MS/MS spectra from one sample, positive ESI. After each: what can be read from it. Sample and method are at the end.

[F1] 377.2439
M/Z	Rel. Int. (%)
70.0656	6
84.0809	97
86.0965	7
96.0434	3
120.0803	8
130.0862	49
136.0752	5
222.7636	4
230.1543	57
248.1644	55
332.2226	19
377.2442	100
Ion formula probably C21H33N2O4+. This ion alone may not settle the call. Estimated probability 0.53. Retention time: 2.9 min.
Annotated peaks: 377.2442 = C21H33N2O4+ (precursor); 332.2226 = C20H30NO3+; 248.1644 = C15H22NO2+; 230.1543 = C15H20NO+; 136.0752 = C8H10NO+; 130.0862 = C6H12NO2+; 120.0803 = C8H10N+; 86.0965 = C5H12N+; 84.0809 = C5H10N+; 70.0656 = C4H8N+

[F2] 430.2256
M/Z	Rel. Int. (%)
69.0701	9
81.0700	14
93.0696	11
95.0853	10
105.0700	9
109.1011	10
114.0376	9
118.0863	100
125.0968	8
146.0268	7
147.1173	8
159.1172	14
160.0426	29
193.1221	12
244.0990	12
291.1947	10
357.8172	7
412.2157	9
Ion formula probably C21H36NO6S+. Estimated probability 0.50. Retention time: 4.2 min.
Annotated peaks: 412.2157 = C21H34NO5S+; 291.1947 = C18H27O3+; 193.1221 = C12H17O2+; 160.0426 = C6H10NO2S+; 159.1172 = C12H15+; 147.1173 = C11H15+; 146.0268 = C5H8NO2S+; 125.0968 = C8H13O+; 118.0863 = C5H12NO2+; 114.0376 = C5H8NS+; 109.1011 = C8H13+; 105.0700 = C8H9+; 95.0853 = C7H11+; 93.0696 = C7H9+; 81.0700 = C6H9+; 69.0701 = C5H9+

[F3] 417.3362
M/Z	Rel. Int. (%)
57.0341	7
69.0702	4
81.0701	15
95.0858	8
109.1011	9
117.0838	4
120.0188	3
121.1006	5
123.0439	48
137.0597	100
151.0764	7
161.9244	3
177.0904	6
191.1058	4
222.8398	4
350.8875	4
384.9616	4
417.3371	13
Composition C27H45O3+; not identified further. Estimated probability 0.95. Retention time: 7.2 min.
Annotated peaks: 417.3371 = C27H45O3+ (precursor); 177.0904 = C11H13O2+; 151.0764 = C9H11O2+; 137.0597 = C8H9O2+; 123.0439 = C7H7O2+; 121.1006 = C9H13+; 109.1011 = C8H13+; 95.0858 = C7H11+; 81.0701 = C6H9+; 57.0341 = C3H5O+

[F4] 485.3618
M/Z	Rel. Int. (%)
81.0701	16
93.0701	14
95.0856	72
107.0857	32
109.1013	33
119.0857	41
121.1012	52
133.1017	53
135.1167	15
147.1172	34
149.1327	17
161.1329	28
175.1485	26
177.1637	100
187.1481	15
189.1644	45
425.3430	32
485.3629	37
Composition C31H49O4+; not identified further. Class: Prenol lipids. Estimated probability 1.00. Retention time: 6.5 min.
Annotated peaks: 485.3629 = C31H49O4+ (precursor); 425.3430 = C29H45O2+; 189.1644 = C14H21+; 187.1481 = C14H19+; 177.1637 = C13H21+; 175.1485 = C13H19+; 161.1329 = C12H17+; 149.1327 = C11H17+; 147.1172 = C11H15+; 135.1167 = C10H15+; 133.1017 = C10H13+; 121.1012 = C9H13+; 119.0857 = C9H11+; 109.1013 = C8H13+; 107.0857 = C8H11+; 95.0856 = C7H11+; 93.0701 = C7H9+; 81.0701 = C6H9+

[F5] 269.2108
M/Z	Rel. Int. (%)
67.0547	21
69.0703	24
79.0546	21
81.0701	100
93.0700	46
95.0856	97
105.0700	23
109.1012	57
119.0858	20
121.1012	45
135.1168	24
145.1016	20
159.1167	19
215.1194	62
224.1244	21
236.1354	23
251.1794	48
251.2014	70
Composition C16H29O3+; not identified further. Estimated probability 0.99. Retention time: 4.7 min.
Annotated peaks: 251.2014 = C16H27O2+; 145.1016 = C11H13+; 135.1168 = C10H15+; 121.1012 = C9H13+; 119.0858 = C9H11+; 109.1012 = C8H13+; 105.0700 = C8H9+; 95.0856 = C7H11+; 93.0700 = C7H9+; 81.0701 = C6H9+; 79.0546 = C6H7+; 69.0703 = C5H9+; 67.0547 = C5H7+

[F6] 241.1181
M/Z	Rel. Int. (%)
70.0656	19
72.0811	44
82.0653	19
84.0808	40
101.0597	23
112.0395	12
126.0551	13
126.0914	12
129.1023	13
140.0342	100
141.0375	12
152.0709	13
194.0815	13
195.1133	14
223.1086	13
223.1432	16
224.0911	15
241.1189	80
Composition C11H17N2O4+; not identified further. Estimated probability 0.95. Retention time: 0.4 min.
Annotated peaks: 241.1189 = C11H17N2O4+ (precursor); 224.0911 = C11H14NO4+; 223.1086 = C11H15N2O3+; 195.1133 = C10H15N2O2+; 194.0815 = C10H12NO3+; 152.0709 = C8H10NO2+; 140.0342 = C6H6NO3+; 129.1023 = C6H13N2O+; 126.0914 = C7H12NO+; 126.0551 = C6H8NO2+; 112.0395 = C5H6NO2+; 101.0597 = C5H9O2+; 84.0808 = C5H10N+; 82.0653 = C5H8N+; 72.0811 = C4H10N+; 70.0656 = C4H8N+

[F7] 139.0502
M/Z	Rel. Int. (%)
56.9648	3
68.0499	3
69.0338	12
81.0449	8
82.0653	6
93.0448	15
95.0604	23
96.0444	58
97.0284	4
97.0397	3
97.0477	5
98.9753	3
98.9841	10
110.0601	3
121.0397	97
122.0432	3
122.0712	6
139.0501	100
Composition C6H7N2O2+; not identified further. Estimated probability 1.00. Retention time: 0.3 min.
Annotated peaks: 139.0501 = C6H7N2O2+ (precursor); 121.0397 = C6H5N2O+; 96.0444 = C5H6NO+; 95.0604 = C5H7N2+; 93.0448 = C5H5N2+; 81.0449 = C4H5N2+; 69.0338 = C4H5O+

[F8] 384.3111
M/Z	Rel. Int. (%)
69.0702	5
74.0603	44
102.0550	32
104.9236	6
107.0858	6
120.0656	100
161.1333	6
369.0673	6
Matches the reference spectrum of FA 18:1 amide of threonine: C22H41NO4, ion [M+H]+. Alternative with the same formula: FA 18:1 amide of homoserine. Belongs to N-acyl amide. Retention time: 7.4 min.
Annotated peaks: 120.0656 = C4H10NO3+; 107.0858 = C8H11+; 102.0550 = C4H8NO2+; 74.0603 = C3H8NO+; 69.0702 = C5H9+

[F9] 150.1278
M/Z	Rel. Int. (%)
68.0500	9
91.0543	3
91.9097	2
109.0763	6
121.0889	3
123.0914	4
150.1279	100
Composition C10H16N+; not identified further. Estimated probability 0.97. Retention time: 9.5 min.
Annotated peaks: 150.1279 = C10H16N+ (precursor); 121.0889 = C8H11N+•; 91.0543 = C7H7+; 68.0500 = C4H6N+

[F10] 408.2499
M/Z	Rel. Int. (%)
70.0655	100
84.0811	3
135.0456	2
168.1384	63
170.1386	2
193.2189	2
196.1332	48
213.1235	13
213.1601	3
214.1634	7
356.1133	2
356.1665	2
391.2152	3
C21H34N3O5+; most likely C21H33N3O5 as [M+H]+. No structure assigned. Estimated probability 0.98. Retention time: 3.5 min.
Annotated peaks: 213.1235 = C10H17N2O3+; 196.1332 = C11H18NO2+; 168.1384 = C10H18NO+; 70.0655 = C4H8N+
Chance of each structure for C21H33N3O5 [M+H]+: CC(C)CCC(=O)N1CCCC1C(=O)N1CCCC1C(=O)N1CCCC1C(=O)O (in silico), p=0.20; something else, p=0.80

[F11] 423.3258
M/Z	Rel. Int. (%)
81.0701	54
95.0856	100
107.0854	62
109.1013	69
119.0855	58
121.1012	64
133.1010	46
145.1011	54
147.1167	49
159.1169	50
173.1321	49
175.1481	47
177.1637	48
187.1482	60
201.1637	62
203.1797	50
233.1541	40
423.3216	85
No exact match. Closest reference: methyl betulonate, C=C(C)C1CCC2(C(=O)OC)CCC3(C)C(CCC4C5(C)CCC(=O)C(C)(C)C5CCC43C)C12 ([M+H-H2O]+ 451.3571), shifted by -28.0313 (-C2H4). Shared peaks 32, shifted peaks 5. Ion formula C29H43O2+. The formula is firmer than the structure. Retention time: 5.9 min.
Annotated peaks: 423.3216 = C29H43O2+ (precursor); 203.1797 = C15H23+; 201.1637 = C15H21+; 187.1482 = C14H19+; 177.1637 = C13H21+; 175.1481 = C13H19+; 173.1321 = C13H17+; 159.1169 = C12H15+; 147.1167 = C11H15+; 145.1011 = C11H13+; 133.1010 = C10H13+; 121.1012 = C9H13+; 119.0855 = C9H11+; 109.1013 = C8H13+; 107.0854 = C8H11+; 95.0856 = C7H11+; 81.0701 = C6H9+

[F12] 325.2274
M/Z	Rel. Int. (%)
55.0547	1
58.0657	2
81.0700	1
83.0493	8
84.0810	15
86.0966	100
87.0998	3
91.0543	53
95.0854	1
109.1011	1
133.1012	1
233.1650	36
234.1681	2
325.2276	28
Level 2: Denatonium | C21H29N2O | [M]+ | c1cccc(C[N+](CC)(CC)CC(=O)Nc2c(C)cccc2C)c1. Belongs to Carboxylic acids and derivatives. Retention time: 4.0 min.
Annotated peaks: 325.2276 = C21H29N2O+ (precursor); 233.1650 = C14H21N2O+; 91.0543 = C7H7+ benzyl/tropylium; 86.0966 = C5H12N+; 84.0810 = C5H10N+; 58.0657 = C3H8N+

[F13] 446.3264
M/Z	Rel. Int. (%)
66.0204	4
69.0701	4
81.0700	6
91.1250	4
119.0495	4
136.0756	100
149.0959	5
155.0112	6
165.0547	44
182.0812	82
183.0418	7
Composition C27H44NO4+; not identified further. Class: Carboxylic acids and derivatives. Estimated probability 1.00. Retention time: 7.6 min.
Annotated peaks: 182.0812 = C9H12NO3+; 165.0547 = C9H9O3+; 149.0959 = C10H13O+; 136.0756 = C8H10NO+; 119.0495 = C8H7O+; 81.0700 = C6H9+; 69.0701 = C5H9+

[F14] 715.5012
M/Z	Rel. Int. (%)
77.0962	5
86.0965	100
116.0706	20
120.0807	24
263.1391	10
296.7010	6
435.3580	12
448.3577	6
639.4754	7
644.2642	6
C40H67N4O7+; most likely C40H66N4O7 as [M+H]+. No structure assigned. Class: Polypeptides. Estimated probability 0.93. Retention time: 7.9 min.
Annotated peaks: 639.4754 = C39H63N2O5+; 448.3577 = C31H46NO+; 435.3580 = C26H47N2O3+; 263.1391 = C14H19N2O3+; 120.0807 = C8H10N+; 116.0706 = C5H10NO2+; 86.0965 = C5H12N+

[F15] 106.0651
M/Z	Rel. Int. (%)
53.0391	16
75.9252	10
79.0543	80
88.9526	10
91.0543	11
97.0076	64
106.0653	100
Composition C7H8N+; not identified further. Estimated probability 0.99. Retention time: 1.7 min.
Annotated peaks: 106.0653 = C7H8N+ (precursor); 79.0543 = C6H7+; 53.0391 = C4H5+

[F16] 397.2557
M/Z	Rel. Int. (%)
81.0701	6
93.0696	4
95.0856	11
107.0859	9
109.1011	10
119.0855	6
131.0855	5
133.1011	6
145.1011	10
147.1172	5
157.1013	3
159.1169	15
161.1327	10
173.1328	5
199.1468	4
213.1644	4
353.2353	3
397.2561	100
Composition C20H38NaO6+; not identified further. This ion alone may not settle the call. Estimated probability 0.90. Retention time: 5.3 min.
Annotated peaks: 397.2561 = C20H38NaO6+ (precursor); 213.1644 = C16H21+; 173.1328 = C13H17+; 161.1327 = C12H17+; 159.1169 = C12H15+; 157.1013 = C12H13+; 147.1172 = C11H15+; 145.1011 = C11H13+; 133.1011 = C10H13+; 131.0855 = C10H11+; 119.0855 = C9H11+; 109.1011 = C8H13+; 107.0859 = C8H11+; 95.0856 = C7H11+; 93.0696 = C7H9+; 81.0701 = C6H9+

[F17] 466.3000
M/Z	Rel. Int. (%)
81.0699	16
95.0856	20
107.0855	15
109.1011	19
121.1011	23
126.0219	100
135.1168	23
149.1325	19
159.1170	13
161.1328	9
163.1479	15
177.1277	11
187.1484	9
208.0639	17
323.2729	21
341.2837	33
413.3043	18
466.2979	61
Putatively Taurolithocholic acid (C26H45NO5S, [M+H-H2O]+): CC(CCC(=O)NCCS(=O)(=O)O)C1CCC2C3CCC4CC(O)CCC4(C)C3CCC12C Could also be (((7b)-7-hydroxy-24-oxocholan-24-yl)amino)ethanesulfonic acid (CC(CCC(=O)NCCS(=O)(=O)O)C1CCC2C3C(O)CC4CCCCC4(C)C3CCC12C). (Steroids and steroid derivatives). Retention time: 5.2 min.
Annotated peaks: 466.2979 = C26H44NO4S+ (precursor); 341.2837 = C24H37O+; 323.2729 = C24H35+; 208.0639 = C7H14NO4S+; 187.1484 = C14H19+; 177.1277 = C12H17O+; 163.1479 = C12H19+; 161.1328 = C12H17+; 159.1170 = C12H15+; 149.1325 = C11H17+; 135.1168 = C10H15+; 126.0219 = C2H8NO3S+; 121.1011 = C9H13+; 109.1011 = C8H13+; 107.0855 = C8H11+; 95.0856 = C7H11+; 81.0699 = C6H9+

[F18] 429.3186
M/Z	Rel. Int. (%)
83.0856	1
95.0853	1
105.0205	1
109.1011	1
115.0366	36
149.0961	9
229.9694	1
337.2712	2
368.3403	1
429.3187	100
C22H46NaO6+; most likely C22H46O6 as [M+Na]+. No structure assigned. Estimated probability 0.96. Retention time: 6.8 min.
Annotated peaks: 429.3187 = C22H46NaO6+ (precursor); 337.2712 = C19H38NaO3+; 149.0961 = C10H13O+; 115.0366 = C3H8NaO3+

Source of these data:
Source: Mus musculus
Instrument: Q Exactive
Preparation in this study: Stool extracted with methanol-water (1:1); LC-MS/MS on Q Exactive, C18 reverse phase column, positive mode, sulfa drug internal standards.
Strain: C57BL/6N
Latitude and longitude as deposited: 42.06 N, 87.67 W
Treatment: MV
Extract: methanol-water (1:1)
Sleep: ad libitum
Method: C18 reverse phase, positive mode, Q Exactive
Time: pre sleep deprivation
Material: stool
Data set: ONR Primary - Stool
MassIVE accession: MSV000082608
